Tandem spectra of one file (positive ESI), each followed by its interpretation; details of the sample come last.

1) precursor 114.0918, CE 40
big peaks (40-100%): 72.0810 [C4H10N+ (C2H2O lost)] / 98.0605 [C5H8NO+ (CH4 lost)]. mid-size peaks (10-40%): 55.0546 [C4H7+ (C2H5NO lost)] / 69.0702 [C5H9+ (CH3NO lost)] / 69.0898 / 70.0653 [C4H8N+ (C2H4O lost)] / 70.0737 / 80.0577 / 97.0842.
Annotation?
Ion C6H12NO+, likely [M+H]+ of C6H11NO; structure open. RT = 1328 s.
Structure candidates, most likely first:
  0.29 Caprolactam, OC1=NCCCCC1 as [M+H]+
  0.07 beta-Homovaline, CC(C)C(N)CC(=O)O as [M+H-H2O]+
  0.64 something else

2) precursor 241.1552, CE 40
big peaks (40-100%): 125.1077 [C7H13N2+] / 171.1133 [C8H15N2O2+ (C4H6O lost)] / 241.1561 [precursor]. mid-size peaks (10-40%): 126.0918 [C7H12NO+]. small peaks (0-10%): 71.0495 [C4H7O+] / 195.1412.
What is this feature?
Composition C12H21N2O3+; not identified further. RT = 1328 s

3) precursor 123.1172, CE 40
big peaks (40-100%): 67.0545 [C5H7+ (C4H8 lost)] / 81.0700 [C6H9+ (C3H6 lost)] / 123.1168 [precursor]. mid-size peaks (10-40%): 57.9536 / 57.9962 / 74.9207 / 95.0859 [C7H11+ (C2H4 lost)].
Which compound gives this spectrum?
Composition C9H15+; not identified further. RT = 1330 s

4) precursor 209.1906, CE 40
big peaks (40-100%): 209.1903 [precursor]. mid-size peaks (10-40%): 57.0701 [C4H9+] / 59.0494 [C3H7O+] / 93.0704 [C7H9+] / 95.0858 [C7H11+] / 107.0858 [C8H11+] / 109.1012 [C8H13+] / 111.0808 [C7H11O+ (C7H14 lost)] / 121.1018 [C9H13+ (C5H12O lost)] / 125.0966 [C8H13O+ (C6H12 lost)] / 135.1170 [C10H15+ (C4H10O lost)] / 153.1278 [C10H17O+ (C4H8 lost)]. small peaks (0-10%): 69.0699 [C5H9+] / 81.0702 [C6H9+].
Identity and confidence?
Composition C14H25O+; not identified further. RT = 1330 s

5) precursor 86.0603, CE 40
big peaks (40-100%): 86.0603 [precursor]. small peaks (0-10%): 58.0655 [C3H8N+ (CO lost)] / 69.0339 [C4H5O+ (NH3 lost)] / 71.0733 / 74.9415.
What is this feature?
Composition C4H8NO+; not identified further. Possibly formed in the source. RT = 1330 s

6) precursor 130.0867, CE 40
big peaks (40-100%): 57.0703 [C4H9+ (C2H3NO2 lost)] / 74.0968 [C4H12N+ (C2O2 lost)]. mid-size peaks (10-40%): 84.0445 [C4H6NO+ (C2H6O lost)] / 95.9698.
Annotation?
Ion C6H12NO2+, likely [M+H]+ of C6H11NO2; structure open. RT = 1330 s.
Structure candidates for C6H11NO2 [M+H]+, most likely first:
  0.38 Pipecolic acid, O=C(O)C1CCCCN1
  0.04 N-(2-methylpropyl)-2-oxoacetamide, CC(C)CNC(=O)C=O
  0.58 something else

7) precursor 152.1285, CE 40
big peaks (40-100%): 59.0495 [C3H7O+ (C3H11NO2 lost)] / 73.0650 [C4H9O+ (C2H9NO2 lost)]. mid-size peaks (10-40%): 89.0600 [C4H9O2+ (C2H9NO lost)] / 90.0633 / 135.1020 [C6H15O3+ (NH3 lost)]. small peaks (0-10%): 117.0911 [C6H13O2+ (H2O + NH3 lost)] / 124.0760.
Which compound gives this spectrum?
Ion C6H18NO3+, likely [M+NH4]+ of C6H14O3; structure open. RT = 1331 s.
Structure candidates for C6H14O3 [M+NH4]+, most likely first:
  0.60 2-(2-Ethoxyethoxy)ethanol, CCOCCOCCO
  0.40 something else

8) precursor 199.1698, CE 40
big peaks (40-100%): 69.0701 [C5H9+] / 111.1171 [C8H15+ (C4H8O2 lost)]. mid-size peaks (10-40%): 55.0546 [C4H7+] / 158.1545. small peaks (0-10%): 57.0702 [C4H9+] / 71.0492 [C4H7O+] / 71.0858 [C5H11+] / 81.0699 [C6H9+] / 83.0856 [C6H11+] / 107.0854 [C8H11+ (C4H12O2 lost)] / 111.0442 / 116.9621.
What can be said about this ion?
Composition C12H23O2+; not identified further. RT = 1331 s

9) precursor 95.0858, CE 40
big peaks (40-100%): 67.0546 [C5H7+ (C2H4 lost)] / 95.0858 [precursor]. mid-size peaks (10-40%): 55.0545 [C4H7+ (C3H4 lost)] / 68.0498 / 93.0701. small peaks (0-10%): 65.0389 [C5H5+ (C2H6 lost)].
What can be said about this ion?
Composition C7H11+; not identified further. RT = 1331 s

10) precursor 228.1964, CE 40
big peaks (40-100%): 81.0700 [C6H9+] / 95.0857 [C7H11+] / 109.1016 [C8H13+] / 175.1485 [C13H19+ (2 H2O + NH3 lost)] / 210.1129. mid-size peaks (10-40%): 55.0547 [C4H7+] / 57.0704 [C4H9+] / 67.0545 [C5H7+] / 69.0338 [C4H5O+] / 69.0701 [C5H9+] / 83.0858 [C6H11+] / 98.0600 / 182.1186 / 193.1598 [C13H21O+ (H2O + NH3 lost)].
Best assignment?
Composition C13H26NO2+; not identified further. RT = 1331 s

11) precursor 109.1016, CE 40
big peaks (40-100%): 67.0546 [C5H7+ (C3H6 lost)] / 109.1015 [precursor]. mid-size peaks (10-40%): 79.0544 [C6H7+ (C2H6 lost)] / 81.0702 [C6H9+ (C2H4 lost)]. small peaks (0-10%): 52.0493 / 55.0548 [C4H7+ (C4H6 lost)].
What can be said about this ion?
Composition C8H13+; not identified further. RT = 1332 s

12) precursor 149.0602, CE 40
big peaks (40-100%): 65.0388 [C5H5+ (C4H4O2 lost)] / 121.0286 [C7H5O2+ (C2H4 lost)]. mid-size peaks (10-40%): 93.0338 [C6H5O+ (C3H4O lost)] / 111.0445 [C6H7O2+ (C3H2 lost)] / 121.0398. small peaks (0-10%): 105.0338 [C7H5O+ (C2H4O lost)] / 149.0595 [precursor].
Identity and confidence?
Composition C9H9O2+; not identified further. RT = 1332 s.
Structure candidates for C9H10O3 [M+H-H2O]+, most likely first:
  0.23 Ethyl salicylate, CCOC(=O)c1ccccc1O
  0.03 2-Ethoxybenzoic acid, CCOc1ccccc1C(=O)O
  0.74 something else

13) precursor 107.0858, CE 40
big peaks (40-100%): 79.0543 [C6H7+ (C2H4 lost)] / 91.0546 [C7H7+ (CH4 lost)] / 107.0859 [precursor]. mid-size peaks (10-40%): 56.9935 / 95.0492 / 105.0701.
Which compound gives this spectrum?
Composition C8H11+; not identified further. RT = 1334 s.
Structure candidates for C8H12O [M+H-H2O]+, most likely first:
  0.07 2,5-dimethylcyclohexa-2,4-dien-1-ol, CC1=CC=C(C)C(O)C1
  0.06 1,5-dimethylcyclohexa-2,4-dien-1-ol, CC1=CC=CC(C)(O)C1
  0.05 1,4-dimethylcyclohexa-2,4-dien-1-ol, CC1=CCC(C)(O)C=C1
  0.82 something else

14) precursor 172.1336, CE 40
big peaks (40-100%): 67.0545 [C5H7+] / 109.1015 [C8H13+ (CH5NO2 lost)]. mid-size peaks (10-40%): 55.0546 [C4H7+] / 81.0702 [C6H9+ (C3H9NO2 lost)] / 95.0856 [C7H11+ (C2H7NO2 lost)] / 126.0918 / 126.1113 / 155.1068 [C9H15O2+ (NH3 lost)]. small peaks (0-10%): 57.0703 [C4H9+] / 69.0702 [C5H9+] / 83.0858 [C6H11+ (C3H7NO2 lost)] / 111.0438 / 119.0859 [C9H11+ (2 H2O + NH3 lost)] / 155.0703.
Best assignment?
Composition C9H18NO2+; not identified further. RT = 1335 s

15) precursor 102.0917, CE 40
big peaks (40-100%): 102.0916 [precursor]. mid-size peaks (10-40%): 58.0654 [C3H8N+ (C2H4O lost)] / 74.0602 [C3H8NO+ (C2H4 lost)] / 74.0965 [C4H12N+ (CO lost)]. small peaks (0-10%): 59.0606 / 60.0812 [C3H10N+ (C2H2O lost)] / 62.9740.
Which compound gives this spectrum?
Composition C5H12NO+; not identified further. RT = 1335 s

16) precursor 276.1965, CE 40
big peaks (40-100%): 234.1857 [C15H24NO+ (C2H2O lost)]. mid-size peaks (10-40%): 57.0702 [C4H9+] / 233.1912 [C16H25O+ (HNCO lost)] / 276.1967 [precursor]. small peaks (0-10%): 161.0965 [C11H13O+] / 177.1276 [C12H17O+ (C5H9NO lost)] / 178.1234 [C11H16NO+ (C6H10O lost)] / 217.1591 [C15H21O+ (C2H5NO lost)].
What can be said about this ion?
Composition C17H26NO2+; not identified further. RT = 1335 s.
Structure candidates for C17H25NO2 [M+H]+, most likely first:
  0.10 CC(C)(C)c1cc(C2CC(=O)N2)cc(C(C)(C)C)c1O (in silico)
  0.03 3-(3,5-ditert-butyl-2-hydroxyphenyl)prop-2-enamide, CC(C)(C)c1cc(C=CC(N)=O)c(O)c(C(C)(C)C)c1
  0.87 something else

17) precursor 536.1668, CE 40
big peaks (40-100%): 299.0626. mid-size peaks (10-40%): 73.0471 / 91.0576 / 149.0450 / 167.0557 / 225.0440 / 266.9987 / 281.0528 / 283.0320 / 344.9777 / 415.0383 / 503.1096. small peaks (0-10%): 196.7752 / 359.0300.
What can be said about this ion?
No annotation. RT = 1335 s

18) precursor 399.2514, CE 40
big peaks (40-100%): 57.0704 [C4H9+] / 199.0739 [C6H16O5P+] / 299.1629 [C12H28O6P+] / 307.1671. mid-size peaks (10-40%): 55.0547 [C4H7+] / 81.0395 / 85.9827 / 101.0964 [C6H13O+] / 233.1650 / 279.1727 [C13H28O4P+] / 281.8304 / 388.3840 / 399.2505 [precursor].
What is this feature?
Tri(butoxyethyl)phosphate, CCCCOCCOP(=O)(OCCOCCCC)OCCOCCCC or a close isomer (C18H39O7P, [M+H]+). RT = 1335 s.
Structure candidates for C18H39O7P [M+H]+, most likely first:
  0.42 Tri(butoxyethyl)phosphate, CCCCOCCOP(=O)(OCCOCCCC)OCCOCCCC
  0.58 something else

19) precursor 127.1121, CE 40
big peaks (40-100%): 81.0700 [C6H9+ (C2H6O lost)] / 109.0650. mid-size peaks (10-40%): 74.0042.
Best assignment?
Composition C8H15O+; not identified further. RT = 1335 s.
Structure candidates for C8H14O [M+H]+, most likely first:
  0.04 1-cyclobutyl-2-methylprop-2-en-1-ol, C=C(C)C(O)C1CCC1
  0.04 1-ethoxy-2-methylidenecyclopentane, C=C1CCCC1OCC
  0.04 1-ethoxy-3-methylidenecyclopentane, C=C1CCC(OCC)C1
  0.88 something else

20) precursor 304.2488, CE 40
big peaks (40-100%): 69.0701 [C5H9+] / 111.1171 [C8H15+]. mid-size peaks (10-40%): 91.0545 [C7H7+] / 199.1694 [C12H23O2+]. small peaks (0-10%): 55.0547 [C4H7+] / 58.0654 / 205.9916 / 212.2381 [C14H30N+ (C2H4O4 lost)].
Best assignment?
Composition C16H34NO4+; not identified further. RT = 1336 s

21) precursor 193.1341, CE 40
big peaks (40-100%): 165.1391 [C10H17N2+ (CO lost)] / 193.1344 [precursor]. mid-size peaks (10-40%): 72.0811 [C4H10N+] / 97.0888 / 110.0601 [C6H8NO+ (C5H9N lost)] / 115.9641 / 124.1126 [C8H14N+ (C3H3NO lost)] / 148.1124 [C10H14N+ (CH3NO lost)]. small peaks (0-10%): 56.0499 [C3H6N+] / 82.0654 [C5H8N+] / 123.0114 / 125.0840 / 149.0965 [C10H13O+ (CH4N2 lost)] / 176.1079 [C11H14NO+ (NH3 lost)].
What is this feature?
Composition C11H17N2O+; not identified further. RT = 1337 s

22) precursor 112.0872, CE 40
big peaks (40-100%): 70.0656 [C4H8N+ (CH2N2 lost)] / 95.0607 [C5H7N2+ (NH3 lost)] / 112.0867 [precursor].
What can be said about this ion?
Composition C5H10N3+; not identified further. Possibly formed in the source. RT = 1337 s

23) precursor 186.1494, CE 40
big peaks (40-100%): 57.0702 [C4H9+] / 69.0700 [C5H9+] / 81.0700 [C6H9+] / 93.0699 [C7H9+ (C3H11NO2 lost)] / 95.0857 [C7H11+ (C3H9NO2 lost)] / 107.0859 [C8H11+ (C2H9NO2 lost)] / 109.0653 [C7H9O+ (C3H11NO lost)] / 116.1071 / 133.1014 [C10H13+ (2 H2O + NH3 lost)] / 140.1069 / 156.9624 / 169.0859 / 170.1166.
Best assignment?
Composition C10H20NO2+; not identified further. RT = 1337 s

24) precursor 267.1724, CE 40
big peaks (40-100%): 98.9844 [H4O4P+]. mid-size peaks (10-40%): 155.0470 [C4H12O4P+]. small peaks (0-10%): 112.0758 / 211.1097 [C8H20O4P+ from *OP(=O)(OCCCC)OCCCC].
What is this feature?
Best structure, with high confidence: Tributyl phosphate, CCCCOP(=O)(OCCCC)OCCCC (C12H27O4P, [M+H]+). RT = 1338 s.
Structure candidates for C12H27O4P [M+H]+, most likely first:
  0.91 Tributyl phosphate, CCCCOP(=O)(OCCCC)OCCCC
  0.09 something else

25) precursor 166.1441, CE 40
big peaks (40-100%): 73.0650 [C4H9O+ (C3H11NO2 lost)]. mid-size peaks (10-40%): 59.0495 [C3H7O+] / 95.0605 / 107.0490 / 120.0816 / 124.0869 / 124.1125. small peaks (0-10%): 70.9030 / 87.0440 [C4H7O2+ (C3H13NO lost)] / 107.0853 / 125.1074 / 149.0231 / 149.0965.
Best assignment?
Ion C7H20NO3+, likely [M+NH4]+ of C7H16O3; structure open. RT = 1338 s.
Structure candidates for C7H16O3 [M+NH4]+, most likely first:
  0.14 1-(1-methoxypropan-2-yloxy)propan-2-ol, COCC(C)OCC(C)O
  0.04 1-(2-methoxypropoxy)propan-2-ol, COC(C)COCC(C)O
  0.04 2-(1-methoxypropan-2-yloxy)propan-1-ol, COCC(C)OC(C)CO
  0.03 1-ethoxy-2-(2-methoxyethoxy)ethane, CCOCCOCCOC
  0.75 something else

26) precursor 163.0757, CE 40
big peaks (40-100%): 105.0338 [C7H5O+ (C3H6O lost)]. mid-size peaks (10-40%): 57.0702 / 89.0598 / 163.0753 [precursor]. small peaks (0-10%): 55.0545 [C4H7+] / 95.0493 [C6H7O+ (C4H4O lost)] / 107.0706 / 107.0857 [C8H11+ (C2O2 lost)].
What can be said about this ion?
Composition C10H11O2+; not identified further. RT = 1338 s.
Structure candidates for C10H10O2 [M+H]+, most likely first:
  0.48 Benzoylacetone, CC(=O)CC(=O)c1ccccc1
  0.10 Allyl benzoate, C=CCOC(=O)c1ccccc1
  0.42 something else

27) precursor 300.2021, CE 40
big peaks (40-100%): 89.0598 [C4H9O2+] / 133.0864 [C6H13O3+] / 283.1753 [C12H27O7+ (NH3 lost)]. mid-size peaks (10-40%): 124.0761 / 152.1077 [C9H14NO+] / 177.1124 / 198.1120 / 272.1484. small peaks (0-10%): 77.9777 / 95.0857 [C7H11+] / 128.1472 / 135.1449 / 143.0709 [C7H11O3+] / 215.0791.
What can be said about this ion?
Composition C12H30NO7+; not identified further. RT = 1338 s

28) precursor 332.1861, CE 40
big peaks (40-100%): 91.0545 [C7H7+] / 244.1337 [C15H18NO2+ (C4H8O2 lost)]. mid-size peaks (10-40%): 98.9844 / 117.0706 [C9H9+] / 131.0862 [C10H11+] / 149.0600 [C9H9O2+] / 216.1380 [C14H18NO+] / 240.2698. small peaks (0-10%): 58.0655 [C3H8N+] / 105.0703 [C8H9+] / 106.0655 [C7H8N+] / 171.1180 [C13H15+] / 173.1331 [C13H17+] / 262.1448 [C15H20NO3+ (C4H6O lost)].
Identity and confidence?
Composition C19H26NO4+; not identified further. RT = 1339 s

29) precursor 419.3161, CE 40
big peaks (40-100%): 71.0857 [C5H11+] / 85.1014 [C6H13+] / 149.0236 [C8H5O3+]. mid-size peaks (10-40%): 57.0702 [C4H9+]. small peaks (0-10%): 118.8361 / 127.1486 [C9H19+] / 304.2060.
What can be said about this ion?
Composition C26H43O4+; not identified further. RT = 1339 s

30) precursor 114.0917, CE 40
big peaks (40-100%): 72.0807 [C4H10N+ (C2H2O lost)] / 98.0603 [C5H8NO+ (CH4 lost)]. mid-size peaks (10-40%): 55.0547 [C4H7+ (C2H5NO lost)] / 69.0702 [C5H9+ (CH3NO lost)] / 70.0734 / 80.0576 / 97.0843 / 98.0668.
Identity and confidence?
Ion C6H12NO+, likely [M+H]+ of C6H11NO; structure open. RT = 1339 s.
Structure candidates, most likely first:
  0.29 Caprolactam, OC1=NCCCCC1 as [M+H]+
  0.07 beta-Homovaline, CC(C)C(N)CC(=O)O as [M+H-H2O]+
  0.64 something else

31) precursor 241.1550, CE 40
big peaks (40-100%): 125.1076 [C7H13N2+] / 171.1133 [C8H15N2O2+ (C4H6O lost)] / 241.1563 [precursor]. mid-size peaks (10-40%): 126.0917 [C7H12NO+]. small peaks (0-10%): 71.0494 [C4H7O+] / 195.1396.
Annotation?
Composition C12H21N2O3+; not identified further. RT = 1339 s

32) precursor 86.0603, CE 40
big peaks (40-100%): 86.0602 [precursor]. small peaks (0-10%): 58.0654 [C3H8N+ (CO lost)] / 69.0337 [C4H5O+ (NH3 lost)] / 71.0731.
Identity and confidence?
Composition C4H8NO+; not identified further. Possibly formed in the source. RT = 1341 s

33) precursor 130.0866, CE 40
big peaks (40-100%): 57.0702 [C4H9+ (C2H3NO2 lost)] / 74.0967 [C4H12N+ (C2O2 lost)]. mid-size peaks (10-40%): 84.0446 [C4H6NO+ (C2H6O lost)].
Best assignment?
Ion C6H12NO2+, likely [M+H]+ of C6H11NO2; structure open. RT = 1341 s.
Structure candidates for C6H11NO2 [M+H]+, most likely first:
  0.38 Pipecolic acid, O=C(O)C1CCCCN1
  0.04 N-(2-methylpropyl)-2-oxoacetamide, CC(C)CNC(=O)C=O
  0.58 something else

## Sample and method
Mass spectrometer: Thermo Q Exactive HF-X Orbitrap
Run type: pooled QC
Method: positive ion data-dependent MS/MS
Run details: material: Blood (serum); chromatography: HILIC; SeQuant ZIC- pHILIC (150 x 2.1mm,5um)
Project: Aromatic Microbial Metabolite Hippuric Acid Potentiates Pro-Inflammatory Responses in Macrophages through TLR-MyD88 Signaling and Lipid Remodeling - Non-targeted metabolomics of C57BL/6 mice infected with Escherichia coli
